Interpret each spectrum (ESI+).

{"id": "F1", "precursor_charge": "1+", "selected_ion_mz": 637.3411, "mass_to_charge": [431.1805,375.1091,637.3322,367.1913,353.1747,337.1580,311.1440,385.2171], "rel_int": [1000,420,297,121,51,45,45,44], "annotation": ["","C21H11N8+","","","C23H21N4+","","","C27H29O2+"]}
Interpretation: Formula C36H41FN8O2 ([M+H]+), rings plus double bonds: 20. No structure assigned. RT = 936 s

{"id": "F2", "precursor_charge": "1+", "selected_ion_mz": 627.5334, "mass_to_charge": [627.5345,339.2894,95.0854,121.1012,93.0697,109.1011,135.1169,107.0854,123.1169,97.1010], "rel_int": [1000,740,513,346,321,318,287,248,197,178], "annotation": ["C41H71O4+ (precursor)","C21H39O3+","C7H11+","C9H13+","C7H9+","C8H13+","C10H15+","C8H11+","C9H15+","C7H13+"]}
Interpretation: Ion C41H71O4+, likely [M+H-H2O]+ of C41H72O5; structure open. Likely class: Glycerolipids. RT = 990 s

{"id": "F3", "precursor_charge": "1+", "selected_ion_mz": 808.5125, "mass_to_charge": [623.5031,313.2739,95.0853,131.0855,91.0540,239.2370,119.0855,109.1011,385.2739,117.0698], "rel_int": [1000,176,110,95,81,80,80,79,66,66], "annotation": ["","C19H37O3+","C7H11+","C10H11+","C7H7+","C16H31O+","C9H11+","C8H13+","C25H37O3+","C9H9+"]}
Interpretation: Fragments are those of a phosphatidylserine. Mass fits PS 38:6, C44H74NO10P, as [M+H]+. RT = 885 s

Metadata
Organism: Homo sapiens
Acquired on: LTQ Orbitrap Velos
Study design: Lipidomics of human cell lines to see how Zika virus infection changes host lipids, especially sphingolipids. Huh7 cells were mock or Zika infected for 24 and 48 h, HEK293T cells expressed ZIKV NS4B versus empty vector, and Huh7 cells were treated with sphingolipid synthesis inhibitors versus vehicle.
This injection: method: positive ion mode lipidomics, LC-MS/MS; strain: Huh7 cell line; time: 24 h post infection; material: cultured cells (lipid extract); treatment: mock infection
Study: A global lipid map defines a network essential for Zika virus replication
Tags: lipidomics, Zika virus
